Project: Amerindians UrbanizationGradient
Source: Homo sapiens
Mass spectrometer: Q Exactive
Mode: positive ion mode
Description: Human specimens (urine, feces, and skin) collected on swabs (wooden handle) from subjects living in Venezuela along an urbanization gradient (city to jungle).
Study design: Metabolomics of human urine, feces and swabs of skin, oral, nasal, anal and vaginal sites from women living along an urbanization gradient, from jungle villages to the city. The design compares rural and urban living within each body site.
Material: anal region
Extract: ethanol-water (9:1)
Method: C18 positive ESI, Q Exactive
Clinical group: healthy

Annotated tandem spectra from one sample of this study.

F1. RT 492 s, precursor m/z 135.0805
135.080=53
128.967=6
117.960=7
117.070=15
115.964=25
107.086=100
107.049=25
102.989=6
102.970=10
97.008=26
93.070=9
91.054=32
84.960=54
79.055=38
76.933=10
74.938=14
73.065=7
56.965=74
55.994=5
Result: Composition C9H11O+; not identified further. Confidence 0.99.
Assigned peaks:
135.080 = precursor
117.070 = C9H9+ loss of H2O
107.086 = C8H11+ loss of CO
107.049 = C7H7O+ loss of C2H4
93.070 = C7H9+ loss of C2H2O
91.054 = C7H7+ loss of C2H4O
79.055 = C6H7+ loss of C3H4O

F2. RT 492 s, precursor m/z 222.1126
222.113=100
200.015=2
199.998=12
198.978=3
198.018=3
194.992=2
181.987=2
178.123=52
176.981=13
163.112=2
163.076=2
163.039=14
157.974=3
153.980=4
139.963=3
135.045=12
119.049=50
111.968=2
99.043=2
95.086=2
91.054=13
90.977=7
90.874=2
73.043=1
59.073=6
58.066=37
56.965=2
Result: Composition C12H16NO3+; not identified further. Confidence 1.00.
Assigned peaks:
222.113 = precursor
178.123 = C11H16NO+ loss of CO2
163.112 = C11H15O+ loss of CHNO2
163.039 = C9H7O3+ loss of C3H9N
135.045 = C8H7O2+ loss of C4H9NO
119.049 = C8H7O+
91.054 = C7H7+
58.066 = C3H8N+
Ranked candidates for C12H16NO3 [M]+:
C[N+](C)(C)CC(=O)c1ccc(C(=O)O)cc1 (in silico), p=0.10
C[N+](C)(C)C(C(=O)O)C(=O)c1ccccc1 (in silico), p=0.10
something else, p=0.80

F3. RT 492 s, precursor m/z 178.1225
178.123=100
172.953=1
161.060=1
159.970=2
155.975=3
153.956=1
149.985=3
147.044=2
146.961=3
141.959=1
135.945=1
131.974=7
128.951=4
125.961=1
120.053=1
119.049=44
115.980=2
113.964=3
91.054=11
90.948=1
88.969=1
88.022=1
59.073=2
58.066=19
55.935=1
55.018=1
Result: Composition C11H16NO+; not identified further. Possibly formed in the source. Confidence 0.99.
Assigned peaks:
178.123 = precursor
119.049 = C8H7O+ loss of C3H9N
91.054 = C7H7+ loss of C4H9NO
58.066 = C3H8N+

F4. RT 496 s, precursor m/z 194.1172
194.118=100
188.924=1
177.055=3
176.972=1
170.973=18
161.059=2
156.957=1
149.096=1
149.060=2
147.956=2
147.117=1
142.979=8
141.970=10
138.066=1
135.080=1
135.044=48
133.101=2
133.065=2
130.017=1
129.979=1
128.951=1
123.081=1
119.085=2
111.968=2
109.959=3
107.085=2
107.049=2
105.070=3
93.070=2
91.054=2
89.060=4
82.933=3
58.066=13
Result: Composition C11H16NO2+; not identified further. Confidence 0.99.
Assigned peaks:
194.118 = precursor
135.044 = C8H7O2+ loss of C3H9N
133.065 = C9H9O+ loss of C2H7NO
105.070 = C8H9+ loss of C3H7NO2
93.070 = C7H9+
58.066 = C3H8N+
Ranked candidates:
4-[2-(methylamino)propyl]benzoic acid, CNC(C)Cc1ccc(C(=O)O)cc1 as [M+H]+, p=0.06
3,4-Methylenedioxy-N-methylamphetamine (MDMA), CNC(C)Cc1ccc2c(c1)OCO2 as [M+H]+, p=0.06
(4-carboxyphenyl)methyl-trimethylazanium, C[N+](C)(C)Cc1ccc(C(=O)O)cc1 as [M]+, p=0.05
something else, p=0.83

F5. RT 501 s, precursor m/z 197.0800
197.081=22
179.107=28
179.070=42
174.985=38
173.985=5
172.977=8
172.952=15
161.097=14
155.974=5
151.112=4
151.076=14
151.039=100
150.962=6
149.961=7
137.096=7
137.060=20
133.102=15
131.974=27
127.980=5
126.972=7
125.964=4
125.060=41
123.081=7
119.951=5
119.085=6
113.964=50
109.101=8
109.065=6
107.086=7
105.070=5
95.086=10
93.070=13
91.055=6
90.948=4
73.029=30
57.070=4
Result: Likely formula C10H12O4 ([M+H]+, ion C10H13O4+). Confidence 0.95.
Assigned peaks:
197.081 = precursor
179.070 = C10H11O3+ loss of H2O
151.076 = C9H11O2+ loss of CH2O2
151.039 = C8H7O3+ loss of C2H6O
137.060 = C8H9O2+ loss of C2H4O2
125.060 = C7H9O2+ loss of C3H4O2
119.085 = C9H11+ loss of CH2O4
109.101 = C8H13+ loss of C2O4
109.065 = C7H9O+ loss of C3H4O3
107.086 = C8H11+ loss of C2H2O4
105.070 = C8H9+ loss of C2H4O4
95.086 = C7H11+
93.070 = C7H9+
91.055 = C7H7+
73.029 = C3H5O2+
57.070 = C4H9+

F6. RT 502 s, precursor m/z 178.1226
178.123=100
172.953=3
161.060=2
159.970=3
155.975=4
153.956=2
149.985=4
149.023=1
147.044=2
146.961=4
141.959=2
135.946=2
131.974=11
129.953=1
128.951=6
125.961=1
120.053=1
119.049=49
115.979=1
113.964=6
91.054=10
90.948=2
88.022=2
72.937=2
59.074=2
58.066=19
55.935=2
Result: Composition C11H16NO+; not identified further. Confidence 0.99.
Assigned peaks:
178.123 = precursor
119.049 = C8H7O+ loss of C3H9N
91.054 = C7H7+ loss of C4H9NO
58.066 = C3H8N+
Ranked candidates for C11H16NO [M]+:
(2-formylphenyl)methyl-trimethylazanium, C[N+](C)(C)Cc1ccccc1C=O, p=0.30
(3-formylphenyl)methyl-trimethylazanium, C[N+](C)(C)Cc1cccc(C=O)c1, p=0.27
trimethyl(phenacyl)azanium, C[N+](C)(C)CC(=O)c1ccccc1, p=0.10
(4-formylphenyl)methyl-trimethylazanium, C[N+](C)(C)Cc1ccc(C=O)cc1, p=0.08
something else, p=0.25

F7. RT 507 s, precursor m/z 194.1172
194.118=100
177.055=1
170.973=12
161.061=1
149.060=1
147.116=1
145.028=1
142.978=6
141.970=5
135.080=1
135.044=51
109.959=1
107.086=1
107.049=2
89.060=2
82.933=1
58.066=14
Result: Composition C11H16NO2+; not identified further. Confidence 0.99.
Assigned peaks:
194.118 = precursor
135.044 = C8H7O2+ loss of C3H9N
107.049 = C7H7O+ loss of C4H9NO
58.066 = C3H8N+
Ranked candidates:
4-[2-(methylamino)propyl]benzoic acid, CNC(C)Cc1ccc(C(=O)O)cc1 as [M+H]+, p=0.06
3,4-Methylenedioxy-N-methylamphetamine (MDMA), CNC(C)Cc1ccc2c(c1)OCO2 as [M+H]+, p=0.06
(4-carboxyphenyl)methyl-trimethylazanium, C[N+](C)(C)Cc1ccc(C(=O)O)cc1 as [M]+, p=0.05
something else, p=0.83

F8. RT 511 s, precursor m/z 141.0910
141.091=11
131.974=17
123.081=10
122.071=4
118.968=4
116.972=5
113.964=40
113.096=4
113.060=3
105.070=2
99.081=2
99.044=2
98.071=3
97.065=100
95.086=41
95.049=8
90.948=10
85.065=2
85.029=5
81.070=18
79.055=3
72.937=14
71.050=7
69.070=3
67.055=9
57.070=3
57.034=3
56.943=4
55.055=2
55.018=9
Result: Composition C8H13O2+; not identified further. Confidence 1.00.
Assigned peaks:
141.091 = precursor
113.096 = C7H13O+ loss of CO
97.065 = C6H9O+ loss of C2H4O
95.086 = C7H11+ loss of CH2O2
95.049 = C6H7O+ loss of C2H6O
85.029 = C4H5O2+ loss of C4H8
81.070 = C6H9+ loss of C2H4O2
71.050 = C4H7O+ loss of C4H6O
67.055 = C5H7+ loss of C3H6O2
55.018 = C3H3O+ loss of C5H10O
Ranked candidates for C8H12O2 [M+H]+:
ethenyl hex-2-enoate, C=COC(=O)C=CCCC, p=0.23
6-ethenoxyhex-1-en-3-one, C=COCCCC(=O)C=C, p=0.07
CCCC=CC(=O)CC=O (in silico), p=0.05
5-oxooct-6-enal, CC=CC(=O)CCCC=O, p=0.04
ethenyl 4-methylpent-2-enoate, C=COC(=O)C=CC(C)C, p=0.04
something else, p=0.57

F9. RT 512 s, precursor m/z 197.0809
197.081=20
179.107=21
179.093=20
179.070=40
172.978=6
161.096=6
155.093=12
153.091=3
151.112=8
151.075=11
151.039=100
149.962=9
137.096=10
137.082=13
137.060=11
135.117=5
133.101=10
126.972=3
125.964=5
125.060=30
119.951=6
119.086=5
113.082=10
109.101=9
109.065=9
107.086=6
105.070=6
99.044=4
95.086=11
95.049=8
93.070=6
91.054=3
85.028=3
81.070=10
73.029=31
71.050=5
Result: Likely formula C10H12O4 ([M+H]+, ion C10H13O4+). Confidence 0.80.
Assigned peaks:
197.081 = precursor
179.070 = C10H11O3+ loss of H2O
151.075 = C9H11O2+ loss of CH2O2
151.039 = C8H7O3+ loss of C2H6O
137.060 = C8H9O2+ loss of C2H4O2
125.060 = C7H9O2+ loss of C3H4O2
119.086 = C9H11+ loss of CH2O4
109.101 = C8H13+ loss of C2O4
109.065 = C7H9O+ loss of C3H4O3
107.086 = C8H11+ loss of C2H2O4
105.070 = C8H9+ loss of C2H4O4
99.044 = C5H7O2+ loss of C5H6O2
95.086 = C7H11+
95.049 = C6H7O+
93.070 = C7H9+
81.070 = C6H9+
73.029 = C3H5O2+
71.050 = C4H7O+

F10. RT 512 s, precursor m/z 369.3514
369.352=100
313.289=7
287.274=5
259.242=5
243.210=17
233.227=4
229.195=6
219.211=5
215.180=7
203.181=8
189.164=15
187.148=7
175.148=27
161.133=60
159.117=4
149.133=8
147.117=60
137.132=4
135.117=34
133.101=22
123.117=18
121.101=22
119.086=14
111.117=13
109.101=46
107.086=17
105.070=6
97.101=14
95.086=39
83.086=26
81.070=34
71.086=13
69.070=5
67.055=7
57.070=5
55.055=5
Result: Composition C27H45+; not identified further. Class: Steroids and steroid derivatives. Confidence 1.00.
Assigned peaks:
369.352 = precursor
313.289 = C23H37+ loss of C4H8
287.274 = C21H35+ loss of C6H10
259.242 = C19H31+
243.210 = C18H27+
233.227 = C17H29+
229.195 = C17H25+
219.211 = C16H27+
215.180 = C16H23+
203.181 = C15H23+
189.164 = C14H21+
187.148 = C14H19+
175.148 = C13H19+
161.133 = C12H17+
159.117 = C12H15+
149.133 = C11H17+
147.117 = C11H15+
137.132 = C10H17+
135.117 = C10H15+
123.117 = C9H15+
119.086 = C9H11+
111.117 = C8H15+
109.101 = C8H13+
107.086 = C8H11+
105.070 = C8H9+
97.101 = C7H13+
95.086 = C7H11+
83.086 = C6H11+
81.070 = C6H9+
71.086 = C5H11+
69.070 = C5H9+
67.055 = C5H7+
57.070 = C4H9+
55.055 = C4H7+

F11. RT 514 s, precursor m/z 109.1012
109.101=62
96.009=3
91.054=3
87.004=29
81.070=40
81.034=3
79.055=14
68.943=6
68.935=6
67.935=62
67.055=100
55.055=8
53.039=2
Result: Composition C8H13+; not identified further. Confidence 0.98.
Assigned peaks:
109.101 = precursor
81.070 = C6H9+ loss of C2H4
79.055 = C6H7+ loss of C2H6
67.055 = C5H7+ loss of C3H6
55.055 = C4H7+ loss of C4H6
Ranked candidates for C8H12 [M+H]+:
4-Vinylcyclohexene, C=CC1CC=CCC1, p=0.06
1,3-Octadiene, C1=CCCCCC=C1, p=0.04
something else, p=0.90

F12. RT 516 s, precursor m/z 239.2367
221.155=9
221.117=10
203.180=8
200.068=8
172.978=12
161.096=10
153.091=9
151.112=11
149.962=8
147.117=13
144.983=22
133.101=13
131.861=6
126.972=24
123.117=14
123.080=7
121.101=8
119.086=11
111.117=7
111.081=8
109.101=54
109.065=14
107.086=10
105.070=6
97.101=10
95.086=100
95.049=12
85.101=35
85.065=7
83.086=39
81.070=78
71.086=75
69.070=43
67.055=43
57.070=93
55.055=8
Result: Composition C16H31O+; not identified further. Class: Fatty Acyls. Confidence 1.00.
Assigned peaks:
123.117 = C9H15+
111.117 = C8H15+
111.081 = C7H11O+
109.101 = C8H13+
107.086 = C8H11+
97.101 = C7H13+
95.086 = C7H11+
85.101 = C6H13+
85.065 = C5H9O+
83.086 = C6H11+
81.070 = C6H9+
71.086 = C5H11+
69.070 = C5H9+
67.055 = C5H7+
57.070 = C4H9+
55.055 = C4H7+

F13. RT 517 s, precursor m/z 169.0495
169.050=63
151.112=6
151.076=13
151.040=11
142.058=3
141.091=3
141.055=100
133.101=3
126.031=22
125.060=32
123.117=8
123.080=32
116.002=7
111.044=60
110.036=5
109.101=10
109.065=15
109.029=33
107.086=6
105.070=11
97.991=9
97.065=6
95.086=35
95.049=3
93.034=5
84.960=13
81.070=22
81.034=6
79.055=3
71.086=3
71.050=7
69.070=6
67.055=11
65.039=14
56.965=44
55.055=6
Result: Likely formula C8H8O4 ([M+H]+, ion C8H9O4+). Confidence 0.92.
Assigned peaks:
169.050 = precursor
151.040 = C8H7O3+ loss of H2O
141.055 = C7H9O3+ loss of CO
126.031 = C6H6O3+•
125.060 = C7H9O2+ loss of CO2
111.044 = C6H7O2+ loss of C2H2O2
109.029 = C6H5O2+ loss of C2H4O2
97.065 = C6H9O+ loss of C2O3
93.034 = C6H5O+ loss of C2H4O3
81.070 = C6H9+ loss of C2O4
81.034 = C5H5O+ loss of C3H4O3
71.050 = C4H7O+ loss of C4H2O3
69.070 = C5H9+ loss of C3O4
67.055 = C5H7+
65.039 = C5H5+
55.055 = C4H7+

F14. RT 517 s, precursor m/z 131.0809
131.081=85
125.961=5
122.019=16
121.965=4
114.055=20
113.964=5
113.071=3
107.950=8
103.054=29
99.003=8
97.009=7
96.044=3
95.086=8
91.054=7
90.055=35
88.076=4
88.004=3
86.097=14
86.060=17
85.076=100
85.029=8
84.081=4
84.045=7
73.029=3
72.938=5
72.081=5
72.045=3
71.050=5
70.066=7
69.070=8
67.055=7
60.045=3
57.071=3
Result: Composition C5H11N2O2+; not identified further. Class: Carboxylic acids and derivatives. Confidence 0.96.
Assigned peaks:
131.081 = precursor
114.055 = C5H8NO2+ loss of NH3
90.055 = C3H8NO2+ loss of C2H3N
88.076 = C4H10NO+ loss of HNCO
86.060 = C4H8NO+ loss of CH3NO
85.076 = C4H9N2+ loss of CH2O2
85.029 = C4H5O2+ loss of CH6N2
84.045 = C4H6NO+ loss of CH5NO
72.081 = C4H10N+ loss of CHNO2
71.050 = C4H7O+ loss of CH4N2O
70.066 = C4H8N+ loss of CH3NO2

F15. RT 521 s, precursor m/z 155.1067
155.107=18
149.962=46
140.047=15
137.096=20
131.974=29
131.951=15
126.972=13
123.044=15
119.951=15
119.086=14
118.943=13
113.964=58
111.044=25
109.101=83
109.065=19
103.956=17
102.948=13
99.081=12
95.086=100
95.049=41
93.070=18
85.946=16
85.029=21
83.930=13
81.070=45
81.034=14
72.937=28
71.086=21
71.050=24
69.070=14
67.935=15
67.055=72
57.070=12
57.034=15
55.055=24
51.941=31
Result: Composition C9H15O2+; not identified further. Confidence 1.00.
Assigned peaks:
155.107 = precursor
137.096 = C9H13O+ loss of H2O
119.086 = C9H11+ loss of 2 H2O
111.044 = C6H7O2+ loss of C3H8
109.101 = C8H13+ loss of CH2O2
109.065 = C7H9O+ loss of C2H6O
99.081 = C6H11O+ loss of C3H4O
95.086 = C7H11+ loss of C2H4O2
95.049 = C6H7O+ loss of C3H8O
93.070 = C7H9+ loss of C2H6O2
85.029 = C4H5O2+ loss of C5H10
81.070 = C6H9+ loss of C3H6O2
81.034 = C5H5O+ loss of C4H10O
71.086 = C5H11+ loss of C4H4O2
71.050 = C4H7O+ loss of C5H8O
69.070 = C5H9+ loss of C4H6O2
67.055 = C5H7+ loss of C4H8O2
57.070 = C4H9+ loss of C5H6O2
57.034 = C3H5O+ loss of C6H10O
55.055 = C4H7+
Ranked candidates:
5-pentyl-3H-furan-2-one, CCCCCC1=CCC(=O)O1 as [M+H]+, p=0.05
4-oxononanoic acid, CCCCCC(=O)CCC(=O)O as [M+H-H2O]+, p=0.05
something else, p=0.90

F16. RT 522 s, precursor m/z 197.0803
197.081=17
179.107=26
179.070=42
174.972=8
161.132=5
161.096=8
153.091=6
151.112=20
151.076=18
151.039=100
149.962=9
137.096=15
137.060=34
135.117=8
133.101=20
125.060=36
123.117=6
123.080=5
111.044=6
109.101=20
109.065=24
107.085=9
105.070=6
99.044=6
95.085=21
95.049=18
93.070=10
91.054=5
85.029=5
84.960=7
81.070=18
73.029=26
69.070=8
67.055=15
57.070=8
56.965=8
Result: Likely formula C10H12O4 ([M+H]+, ion C10H13O4+). Confidence 0.85.
Assigned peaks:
197.081 = precursor
179.070 = C10H11O3+ loss of H2O
153.091 = C9H13O2+ loss of CO2
151.076 = C9H11O2+ loss of CH2O2
151.039 = C8H7O3+ loss of C2H6O
137.060 = C8H9O2+ loss of C2H4O2
125.060 = C7H9O2+ loss of C3H4O2
111.044 = C6H7O2+ loss of C4H6O2
109.101 = C8H13+ loss of C2O4
109.065 = C7H9O+ loss of C3H4O3
107.085 = C8H11+ loss of C2H2O4
105.070 = C8H9+ loss of C2H4O4
99.044 = C5H7O2+ loss of C5H6O2
95.085 = C7H11+
95.049 = C6H7O+
93.070 = C7H9+
91.054 = C7H7+
85.029 = C4H5O2+
81.070 = C6H9+
73.029 = C3H5O2+
69.070 = C5H9+
67.055 = C5H7+
57.070 = C4H9+
Ranked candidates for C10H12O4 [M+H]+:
beta-Hydroxypropiovanillone, COc1cc(C(=O)CCO)ccc1O, p=0.10
COc1ccc(O)c(C(=O)CCO)c1 (in silico), p=0.05
something else, p=0.85

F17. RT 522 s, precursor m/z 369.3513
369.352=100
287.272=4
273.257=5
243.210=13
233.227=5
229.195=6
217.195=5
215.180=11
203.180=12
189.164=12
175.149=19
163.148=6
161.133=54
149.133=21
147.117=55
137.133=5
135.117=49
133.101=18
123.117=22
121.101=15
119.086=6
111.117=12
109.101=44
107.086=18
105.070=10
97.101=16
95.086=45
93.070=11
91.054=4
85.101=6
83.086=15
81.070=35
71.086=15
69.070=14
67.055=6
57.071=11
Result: Composition C27H45+; not identified further. Class: Steroids and steroid derivatives. Confidence 1.00.
Assigned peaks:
369.352 = precursor
273.257 = C20H33+ loss of C7H12
243.210 = C18H27+
233.227 = C17H29+
229.195 = C17H25+
217.195 = C16H25+
215.180 = C16H23+
203.180 = C15H23+
189.164 = C14H21+
175.149 = C13H19+
163.148 = C12H19+
161.133 = C12H17+
149.133 = C11H17+
147.117 = C11H15+
137.133 = C10H17+
135.117 = C10H15+
123.117 = C9H15+
119.086 = C9H11+
111.117 = C8H15+
109.101 = C8H13+
107.086 = C8H11+
105.070 = C8H9+
97.101 = C7H13+
95.086 = C7H11+
93.070 = C7H9+
91.054 = C7H7+
85.101 = C6H13+
83.086 = C6H11+
81.070 = C6H9+
71.086 = C5H11+
69.070 = C5H9+
67.055 = C5H7+
57.071 = C4H9+

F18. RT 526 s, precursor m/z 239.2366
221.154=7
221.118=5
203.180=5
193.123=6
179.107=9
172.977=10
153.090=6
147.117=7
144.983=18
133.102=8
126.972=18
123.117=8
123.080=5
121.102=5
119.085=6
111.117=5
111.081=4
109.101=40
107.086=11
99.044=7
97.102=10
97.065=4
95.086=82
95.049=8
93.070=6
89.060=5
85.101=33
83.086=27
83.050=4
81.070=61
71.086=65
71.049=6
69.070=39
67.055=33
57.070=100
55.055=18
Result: Composition C16H31O+; not identified further. Class: Fatty Acyls. Confidence 1.00.
Assigned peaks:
123.117 = C9H15+
111.117 = C8H15+
111.081 = C7H11O+
109.101 = C8H13+
107.086 = C8H11+
97.102 = C7H13+
97.065 = C6H9O+
95.086 = C7H11+
93.070 = C7H9+
85.101 = C6H13+
83.086 = C6H11+
81.070 = C6H9+
71.086 = C5H11+
71.049 = C4H7O+
69.070 = C5H9+
67.055 = C5H7+
57.070 = C4H9+
55.055 = C4H7+
